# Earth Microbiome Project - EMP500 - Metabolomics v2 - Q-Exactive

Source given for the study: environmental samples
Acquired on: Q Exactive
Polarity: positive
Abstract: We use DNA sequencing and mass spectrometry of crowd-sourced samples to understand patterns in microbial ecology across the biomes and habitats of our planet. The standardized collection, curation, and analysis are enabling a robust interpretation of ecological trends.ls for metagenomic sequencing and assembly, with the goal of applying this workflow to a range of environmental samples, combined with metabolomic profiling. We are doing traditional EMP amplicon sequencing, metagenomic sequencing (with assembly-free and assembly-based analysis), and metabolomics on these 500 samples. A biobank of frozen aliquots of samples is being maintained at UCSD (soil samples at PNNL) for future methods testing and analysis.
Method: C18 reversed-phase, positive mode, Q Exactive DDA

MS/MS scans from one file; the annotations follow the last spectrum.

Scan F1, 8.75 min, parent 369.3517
m/z 81.0699 (31) <C6H9+>; m/z 95.0854 (43) <C7H11+>
m/z 109.1011 (31) <C8H13+>; m/z 121.1011 (21)
m/z 135.1167 (33) <C10H15+>; m/z 147.1165 (41) <C11H15+>
m/z 149.1324 (24) <C11H17+>; m/z 161.1326 (32) <C12H17+>
m/z 175.1478 (20) <C13H19+>; m/z 369.3515 (100) <C27H45+ (precursor)>
Scan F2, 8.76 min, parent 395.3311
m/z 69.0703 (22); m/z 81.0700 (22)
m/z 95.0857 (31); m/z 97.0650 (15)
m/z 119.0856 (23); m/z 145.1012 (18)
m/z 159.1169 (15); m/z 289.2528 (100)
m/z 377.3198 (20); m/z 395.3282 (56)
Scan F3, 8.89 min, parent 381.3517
m/z 81.0702 (37) <C6H9+>; m/z 95.0855 (28) <C7H11+>
m/z 97.1014 (17) <C7H13+>; m/z 109.1014 (19) <C8H13+>
m/z 133.1012 (26); m/z 145.1012 (45) <C11H13+>
m/z 147.1167 (29) <C11H15+>; m/z 159.1172 (39) <C12H15+>
m/z 173.1326 (21) <C13H17+>; m/z 381.3529 (100) <C28H45+ (precursor)>
Scan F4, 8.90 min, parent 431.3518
m/z 81.0700 (34) <C6H9+>; m/z 90.9766 (36)
m/z 95.0857 (38) <C7H11+>; m/z 111.0805 (33) <C7H11O+>
m/z 121.1011 (33); m/z 285.2574 (32) <C21H33+>
m/z 331.3003 (46) <C23H39O+>; m/z 395.3317 (68) <C28H43O+>
m/z 413.3426 (100) <C28H45O2+>; m/z 431.3522 (51) <C28H47O3+ (precursor)>
Scan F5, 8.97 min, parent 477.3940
m/z 57.0704 (44) <C4H9+>; m/z 69.0702 (29) <C5H9+>
m/z 71.0858 (44) <C5H11+>; m/z 85.1012 (28) <C6H13+>
m/z 97.1012 (25) <C7H13+>; m/z 123.0801 (23) <C8H11O+>
m/z 127.0754 (40) <C7H11O2+>; m/z 139.0752 (100) <C8H11O2+>
m/z 417.3761 (25); m/z 445.3684 (87) <C29H49O3+>
Scan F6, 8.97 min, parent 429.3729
m/z 95.0856 (41) <C7H11+>; m/z 109.1012 (47) <C8H13+>
m/z 111.0804 (37) <C7H11O+>; m/z 123.1167 (31) <C9H15+>
m/z 133.1012 (47); m/z 185.1323 (34) <C14H17+>
m/z 289.2525 (38) <C20H33O+>; m/z 393.3513 (43) <C29H45+>
m/z 411.3620 (100) <C29H47O+>; m/z 429.3726 (32) <C29H49O2+ (precursor)>
Scan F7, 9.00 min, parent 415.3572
m/z 81.0700 (24) <C6H9+>; m/z 95.0858 (27) <C7H11+>
m/z 107.0857 (33) <C8H11+>; m/z 109.1011 (69) <C8H13+>
m/z 119.0856 (100) <C9H11+>; m/z 161.1324 (36) <C12H17+>
m/z 207.1377 (66) <C13H19O2+>; m/z 379.3355 (32) <C28H43+>
m/z 397.3470 (70) <C28H45O+>; m/z 415.3568 (66) <C28H47O2+ (precursor)>
Scan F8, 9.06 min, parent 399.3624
m/z 81.0701 (14) <C6H9+>; m/z 95.0855 (21) <C7H11+>
m/z 109.1011 (14) <C8H13+>; m/z 121.1009 (14)
m/z 123.1170 (12) <C9H15+>; m/z 135.1165 (10) <C10H15+>
m/z 147.1164 (13) <C11H15+>; m/z 289.2525 (12) <C20H33O+>
m/z 381.3533 (18); m/z 399.3627 (100) <C28H47O+ (precursor)>
Scan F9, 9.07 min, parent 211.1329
m/z 85.0649 (100) <C5H9O+>; m/z 99.0440 (93) <C5H7O2+>
m/z 101.0597 (48) <C5H9O2+>; m/z 105.0699 (24) <C8H9+>
m/z 113.0596 (59) <C6H9O2+>; m/z 133.1010 (80)
m/z 147.1165 (21) <C11H15+>; m/z 157.1015 (20) <C12H13+>
m/z 175.1116 (40) <C12H15O+>; m/z 193.1217 (24) <C12H17O2+>
Scan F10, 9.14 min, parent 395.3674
m/z 81.0700 (38) <C6H9+>; m/z 95.0858 (20) <C7H11+>
m/z 105.0694 (17) <C8H9+>; m/z 107.0855 (20) <C8H11+>
m/z 133.1010 (24); m/z 145.1011 (43) <C11H13+>
m/z 147.1167 (24) <C11H15+>; m/z 159.1166 (37) <C12H15+>
m/z 173.1323 (18) <C13H17+>; m/z 395.3672 (100) <C29H47+ (precursor)>
Scan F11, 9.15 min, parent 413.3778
m/z 81.0699 (32) <C6H9+>; m/z 95.0855 (46) <C7H11+>
m/z 145.1011 (36) <C11H13+>; m/z 147.1167 (34) <C11H15+>
m/z 159.1169 (84) <C12H15+>; m/z 161.1321 (48) <C12H17+>
m/z 173.1323 (44) <C13H17+>; m/z 213.1641 (31) <C16H21+>
m/z 395.3668 (100) <C29H47+>; m/z 413.3788 (87) <C29H49O+ (precursor)>
Scan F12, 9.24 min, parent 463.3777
m/z 57.0703 (34) <C4H9+>; m/z 71.0858 (31) <C5H11+>
m/z 85.1012 (22) <C6H13+>; m/z 127.0752 (61) <C7H11O2+>
m/z 139.0752 (100) <C8H11O2+>; m/z 177.0908 (20) <C11H13O2+>
m/z 347.3309 (23) <C24H43O+>; m/z 417.3723 (19) <C28H49O2+>
m/z 445.3672 (34) <C29H49O3+>; m/z 463.3774 (25) <C29H51O4+ (precursor)>
Scan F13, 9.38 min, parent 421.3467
m/z 95.0855 (14) <C7H11+>; m/z 109.1011 (14) <C8H13+>
m/z 121.1011 (10); m/z 159.1170 (13) <C12H15+>
m/z 173.1326 (31) <C13H17+>; m/z 175.1476 (20) <C13H19+>
m/z 191.1792 (13) <C14H23+>; m/z 199.1478 (10) <C15H19+>
m/z 217.1589 (100) <C15H21O+>; m/z 421.3455 (18) <C30H45O+ (precursor)>
Scan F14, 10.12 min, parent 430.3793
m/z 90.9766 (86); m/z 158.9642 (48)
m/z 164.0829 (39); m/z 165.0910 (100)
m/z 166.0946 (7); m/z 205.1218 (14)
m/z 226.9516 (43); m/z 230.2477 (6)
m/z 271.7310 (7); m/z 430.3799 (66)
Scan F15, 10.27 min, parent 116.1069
m/z 68.0807 (5); m/z 74.0602 (9) <C3H8NO+>
m/z 74.0966 (100) <C4H12N+>; m/z 88.0200 (5)
m/z 101.1304 (6); m/z 116.1070 (90) <C6H14NO+ (precursor)>
Scan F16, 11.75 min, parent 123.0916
m/z 67.0547 (1) <C5H7+>; m/z 72.9373 (1)
m/z 82.0653 (2) <C5H8N+>; m/z 83.0604 (1) <C4H7N2+>
m/z 123.0916 (100) <C7H11N2+ (precursor)>
Scan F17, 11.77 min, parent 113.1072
m/z 57.0452 (3); m/z 58.0656 (100) <C3H8N+>
m/z 69.0450 (27) <C3H5N2+>; m/z 72.0810 (7) <C4H10N+>
m/z 83.0605 (7) <C4H7N2+>; m/z 85.0761 (14) <C4H9N2+>
m/z 113.1072 (82) <C6H13N2+ (precursor)>
Scan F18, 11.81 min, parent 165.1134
m/z 59.0608 (7) <C2H7N2+>; m/z 66.0341 (7) <C4H4N+>
m/z 83.0605 (49) <C4H7N2+>; m/z 107.0603 (88) <C6H7N2+>
m/z 124.0869 (51) <C6H10N3+>; m/z 148.0868 (100) <C8H10N3+>
m/z 165.1135 (80) <C8H13N4+ (precursor)>
Scan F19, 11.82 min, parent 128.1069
m/z 55.0547 (14) <C4H7+>; m/z 58.0656 (23) <C3H8N+>
m/z 60.0449 (2); m/z 72.0812 (2)
m/z 83.0856 (64) <C6H11+>; m/z 86.0601 (87) <C4H8NO+>
m/z 86.0965 (3); m/z 128.1069 (100) <C7H14NO+ (precursor)>

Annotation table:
F1 (369.3517): Ion formula C27H45+; adduct and structure open. Class: Steroids and steroid derivatives.
F2 (395.3311): Unknown.
F3 (381.3517): Ion formula C28H45+; adduct and structure open. Class: Steroids and steroid derivatives. (p = 0.97)
F4 (431.3518): Ion formula C28H47O3+; adduct and structure open. Class: Steroids and steroid derivatives. (p = 1.00)
F5 (477.3940): Ion formula C30H53O4+; adduct and structure open. (p = 0.98)
F6 (429.3729): C29H49O2+; most likely C29H48O2 as [M+H]+. No structure assigned. Class: Steroids and steroid derivatives.
F7 (415.3572): Ion formula C28H47O2+; adduct and structure open.
Structure candidates for C28H46O2 [M+H]+, most likely first: CC(C)CCCC(C)C1CCC2C3C(C=O)C=C4CC(O)CCC4(C)C3CCC12C: 5%; C=C1C(=CC=C2CCCC3(C)C2CCC3C(C)CCCC(C)(C)O)CC(C)CC1O: 5%; CC(C)CCCC(C)C1CCC2C3C(=O)CC4(C)CC(=O)CCC4(C)C3CCC12C: 5%; 4alpha-formyl-5alpha-cholest-8-en-3beta-ol, CC(C)CCCC(C)C1CCC2C3=C(CCC21C)C1(C)CCC(O)C(C=O)C1CC3: 4%; other: 81%
F8 (399.3624): Ion formula C28H47O+; adduct and structure open. Class: Steroids and steroid derivatives.
F9 (211.1329): Ion formula C12H19O3+; adduct and structure open. (p = 1.00)
F10 (395.3674): Ion formula C29H47+; adduct and structure open.
F11 (413.3778): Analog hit: 7alpha-Hydroxycholesterol | CC(C)CCCC(C)C1CCC2C3C(O)C=C4CC(O)CCC4(C)C3CCC12C | [M+H-H2O]+ | delta +28.0313 | +C2H4. That gives C29H49O+.
F12 (463.3777): Ion formula C29H51O4+; adduct and structure open. (p = 0.98)
F13 (421.3467): Ion formula C30H45O+; adduct and structure open. (p = 0.98)
F14 (430.3793): Not annotated.
F15 (116.1069): Ion formula C6H14NO+; adduct and structure open. Class: Carboxylic acids and derivatives. (p = 1.00)
F16 (123.0916): Ion formula C7H11N2+; adduct and structure open. (p = 0.99)
F17 (113.1072): C6H13N2+; most likely C6H12N2 as [M+H]+. No structure assigned. Class: Organonitrogen compounds.
Structure candidates for C6H13N2 [M]+, most likely first: cyanomethyl-ethyl-dimethylazanium, CC[N+](C)(C)CC#N: 15%; other: 85%
F18 (165.1134): Ion formula C8H13N4+; adduct and structure open.
F19 (128.1069): Ion formula C7H14NO+; adduct and structure open.
